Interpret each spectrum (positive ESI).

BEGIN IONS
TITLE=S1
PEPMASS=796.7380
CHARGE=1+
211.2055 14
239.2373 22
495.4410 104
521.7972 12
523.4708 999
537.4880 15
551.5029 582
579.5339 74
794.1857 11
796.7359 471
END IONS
Lipid: TG 46:0 (C49H94O6, [M+NH4]+). Elutes at 623 s.
Assigned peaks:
  m/z 495.4410 C31H59O4+
  m/z 523.4708 C33H63O4+
  m/z 551.5029 C35H67O4+
  m/z 579.5339 C37H71O4+
  m/z 796.7359 C49H98NO6+ (precursor)

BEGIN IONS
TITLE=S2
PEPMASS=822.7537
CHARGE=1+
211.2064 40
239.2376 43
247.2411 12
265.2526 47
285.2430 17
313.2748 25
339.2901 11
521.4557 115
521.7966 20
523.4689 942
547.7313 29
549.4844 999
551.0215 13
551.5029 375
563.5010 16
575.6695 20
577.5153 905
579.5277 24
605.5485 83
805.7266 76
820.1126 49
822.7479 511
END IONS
Level 3: TG 48:1 | C51H96O6 | [M+NH4]+. Elutes at 623 s.
Assigned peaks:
  m/z 211.2064 C14H27O+
  m/z 239.2376 C16H31O+
  m/z 265.2526 C18H33O+
  m/z 521.4557 C33H61O4+
  m/z 551.5029 C35H67O4+
  m/z 605.5485 C39H73O4+
  m/z 805.7266 C51H97O6+ (NH3 lost)
  m/z 822.7479 C51H100NO6+ (precursor)

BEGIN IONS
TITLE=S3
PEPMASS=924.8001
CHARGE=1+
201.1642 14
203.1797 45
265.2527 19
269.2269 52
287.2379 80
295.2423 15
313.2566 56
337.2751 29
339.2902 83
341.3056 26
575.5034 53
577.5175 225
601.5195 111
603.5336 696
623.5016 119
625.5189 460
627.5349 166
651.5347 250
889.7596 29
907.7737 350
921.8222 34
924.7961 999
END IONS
[M+NH4]+ of TG 56:6, C59H102O6 (rule-based lipid annotation). Elutes at 627 s.
Assigned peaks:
  m/z 203.1797 C15H23+
  m/z 269.2269 C20H29+
  m/z 287.2379 C20H31O+
  m/z 337.2751 C21H37O3+
  m/z 339.2902 C21H39O3+
  m/z 575.5034 C37H67O4+
  m/z 577.5175 C37H69O4+
  m/z 601.5195 C39H69O4+
  m/z 603.5336 C39H71O4+
  m/z 623.5016 C41H67O4+
  m/z 625.5189 C41H69O4+
  m/z 627.5349 C41H71O4+
  m/z 651.5347 C43H71O4+
  m/z 907.7737 C59H103O6+ (NH3 lost)
  m/z 924.7961 C59H106NO6+ (precursor)

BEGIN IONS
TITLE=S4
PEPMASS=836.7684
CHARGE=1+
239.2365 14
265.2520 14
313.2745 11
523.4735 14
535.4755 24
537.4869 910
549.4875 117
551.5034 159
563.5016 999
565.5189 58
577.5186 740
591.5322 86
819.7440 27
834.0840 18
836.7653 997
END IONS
[M+NH4]+ of TG 49:1, C52H98O6 (rule-based lipid annotation). Elutes at 631 s.
Assigned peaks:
  m/z 537.4869 C34H65O4+
  m/z 549.4875 C35H65O4+
  m/z 551.5034 C35H67O4+
  m/z 563.5016 C36H67O4+
  m/z 565.5189 C36H69O4+
  m/z 577.5186 C37H69O4+
  m/z 836.7653 C52H102NO6+ (precursor)

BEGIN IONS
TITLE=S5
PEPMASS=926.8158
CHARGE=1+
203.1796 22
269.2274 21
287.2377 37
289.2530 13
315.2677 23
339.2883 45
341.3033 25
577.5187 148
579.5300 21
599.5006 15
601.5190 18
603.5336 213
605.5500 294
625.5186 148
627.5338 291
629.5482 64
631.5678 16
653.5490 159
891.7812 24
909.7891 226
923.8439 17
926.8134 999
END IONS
Level 3: TG 56:5 | C59H104O6 | [M+NH4]+. Elutes at 637 s.
Assigned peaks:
  m/z 203.1796 C15H23+
  m/z 269.2274 C20H29+
  m/z 287.2377 C20H31O+
  m/z 289.2530 C20H33O+
  m/z 315.2677 C22H35O+
  m/z 339.2883 C21H39O3+
  m/z 577.5187 C37H69O4+
  m/z 601.5190 C39H69O4+
  m/z 603.5336 C39H71O4+
  m/z 605.5500 C39H73O4+
  m/z 625.5186 C41H69O4+
  m/z 627.5338 C41H71O4+
  m/z 629.5482 C41H73O4+
  m/z 631.5678 C41H75O4+
  m/z 653.5490 C43H73O4+
  m/z 891.7812 C59H103O5+ (H2O + NH3 lost)
  m/z 909.7891 C59H105O6+ (NH3 lost)
  m/z 926.8134 C59H108NO6+ (precursor)

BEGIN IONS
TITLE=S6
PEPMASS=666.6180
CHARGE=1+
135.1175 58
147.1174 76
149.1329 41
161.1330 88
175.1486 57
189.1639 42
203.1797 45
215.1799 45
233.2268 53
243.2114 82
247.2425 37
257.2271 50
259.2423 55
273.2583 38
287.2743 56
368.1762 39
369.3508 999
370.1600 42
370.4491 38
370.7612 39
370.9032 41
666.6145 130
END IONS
Lipid: CE 18:2 (C45H76O2, [M+NH4]+). The chain is known only by its carbons and double bonds. Elutes at 643 s.
Assigned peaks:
  m/z 135.1175 C10H15+
  m/z 147.1174 C11H15+
  m/z 149.1329 C11H17+
  m/z 161.1330 C12H17+
  m/z 175.1486 C13H19+
  m/z 189.1639 C14H21+
  m/z 203.1797 C15H23+
  m/z 215.1799 C16H23+
  m/z 233.2268 C17H29+
  m/z 243.2114 C18H27+
  m/z 257.2271 C19H29+
  m/z 259.2423 C19H31+
  m/z 287.2743 C21H35+
  m/z 369.3508 C27H45+
  m/z 666.6145 C45H80NO2+ (precursor)

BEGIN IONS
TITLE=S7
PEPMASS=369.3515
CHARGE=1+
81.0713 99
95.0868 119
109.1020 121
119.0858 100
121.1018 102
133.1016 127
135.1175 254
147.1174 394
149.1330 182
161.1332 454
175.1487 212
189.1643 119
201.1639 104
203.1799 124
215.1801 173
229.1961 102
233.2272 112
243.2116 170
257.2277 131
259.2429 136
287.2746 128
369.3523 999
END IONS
The ion is C27H45+. Class: Steroids and steroid derivatives. May be an in-source fragment. Elutes at 646 s.
Assigned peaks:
  m/z 95.0868 C7H11+
  m/z 109.1020 C8H13+
  m/z 119.0858 C9H11+
  m/z 121.1018 C9H13+
  m/z 133.1016 C10H13+
  m/z 135.1175 C10H15+
  m/z 147.1174 C11H15+
  m/z 149.1330 C11H17+
  m/z 161.1332 C12H17+
  m/z 175.1487 C13H19+
  m/z 189.1643 C14H21+
  m/z 201.1639 C15H21+
  m/z 203.1799 C15H23+
  m/z 215.1801 C16H23+
  m/z 229.1961 C17H25+
  m/z 233.2272 C17H29+
  m/z 243.2116 C18H27+
  m/z 257.2277 C19H29+
  m/z 259.2429 C19H31+
  m/z 287.2746 C21H35+ (C6H10 lost)
  m/z 369.3523 C27H45+ (precursor)

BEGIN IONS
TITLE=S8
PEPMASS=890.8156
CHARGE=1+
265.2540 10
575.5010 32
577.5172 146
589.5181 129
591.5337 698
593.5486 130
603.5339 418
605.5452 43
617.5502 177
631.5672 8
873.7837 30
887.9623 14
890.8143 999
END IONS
[M+NH4]+ of TG 53:2, C56H104O6 (rule-based lipid annotation). Elutes at 648 s.
Assigned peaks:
  m/z 577.5172 C37H69O4+
  m/z 589.5181 C38H69O4+
  m/z 591.5337 C38H71O4+
  m/z 593.5486 C38H73O4+
  m/z 603.5339 C39H71O4+
  m/z 617.5502 C40H73O4+
  m/z 890.8143 C56H108NO6+ (precursor)

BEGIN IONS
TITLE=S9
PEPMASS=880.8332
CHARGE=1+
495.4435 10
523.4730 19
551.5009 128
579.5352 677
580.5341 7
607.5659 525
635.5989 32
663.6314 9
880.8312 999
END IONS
Level 3: TG 52:0 | C55H106O6 | [M+NH4]+. Elutes at 667 s.
Assigned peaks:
  m/z 579.5352 C37H71O4+
  m/z 607.5659 C39H75O4+
  m/z 635.5989 C41H79O4+
  m/z 880.8312 C55H110NO6+ (precursor)

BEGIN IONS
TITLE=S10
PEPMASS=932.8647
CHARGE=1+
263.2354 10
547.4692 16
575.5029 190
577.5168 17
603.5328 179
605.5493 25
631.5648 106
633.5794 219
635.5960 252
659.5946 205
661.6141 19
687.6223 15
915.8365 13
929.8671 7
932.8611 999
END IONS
Level 3: TG 56:2 | C59H110O6 | [M+NH4]+. Elutes at 670 s.
Assigned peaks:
  m/z 575.5029 C37H67O4+
  m/z 603.5328 C39H71O4+
  m/z 605.5493 C39H73O4+
  m/z 631.5648 C41H75O4+
  m/z 633.5794 C41H77O4+
  m/z 635.5960 C41H79O4+
  m/z 661.6141 C43H81O4+
  m/z 915.8365 C59H111O6+ (NH3 lost)
  m/z 932.8611 C59H114NO6+ (precursor)

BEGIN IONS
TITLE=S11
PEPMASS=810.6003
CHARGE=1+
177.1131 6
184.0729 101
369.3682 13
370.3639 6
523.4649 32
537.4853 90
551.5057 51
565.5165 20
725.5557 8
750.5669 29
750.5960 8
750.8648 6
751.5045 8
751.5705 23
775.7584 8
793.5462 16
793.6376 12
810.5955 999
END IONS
Fragments are those of a phosphatidylcholine. Mass fits PC 38:4, C46H84NO8P, as [M+H]+. Elutes at 688 s.
Assigned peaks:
  m/z 184.0729 C5H15NO4P+
  m/z 551.5057 C35H67O4+
  m/z 751.5705 C44H80O7P+ (C2H5NO lost)
  m/z 810.5955 C46H85NO8P+ (precursor)

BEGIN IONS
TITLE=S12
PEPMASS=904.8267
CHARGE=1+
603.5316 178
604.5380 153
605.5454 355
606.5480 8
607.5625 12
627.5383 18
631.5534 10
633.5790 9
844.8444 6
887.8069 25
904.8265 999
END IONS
[M+NH4]+ of TG 54:2, C57H106O6 (rule-based lipid annotation). Elutes at 795 s.
Assigned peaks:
  m/z 887.8069 C57H107O6+ (NH3 lost)
  m/z 904.8265 C57H110NO6+ (precursor)

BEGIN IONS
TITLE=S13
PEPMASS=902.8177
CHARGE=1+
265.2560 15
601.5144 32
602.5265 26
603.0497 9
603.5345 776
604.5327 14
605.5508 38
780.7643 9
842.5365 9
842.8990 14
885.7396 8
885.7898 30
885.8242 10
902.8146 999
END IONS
Level 3: TG 54:3 | C57H104O6 | [M+NH4]+. Elutes at 990 s.
Assigned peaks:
  m/z 603.5345 C39H71O4+
  m/z 605.5508 C39H73O4+
  m/z 902.8146 C57H108NO6+ (precursor)

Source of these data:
Organism or sample type: Homo sapiens
Treatment: electroconvulsive therapy
Time: baseline before first ECT
Material: blood plasma
Method: QTOF positive mode
Clinical group: treatment-resistant depression
Study: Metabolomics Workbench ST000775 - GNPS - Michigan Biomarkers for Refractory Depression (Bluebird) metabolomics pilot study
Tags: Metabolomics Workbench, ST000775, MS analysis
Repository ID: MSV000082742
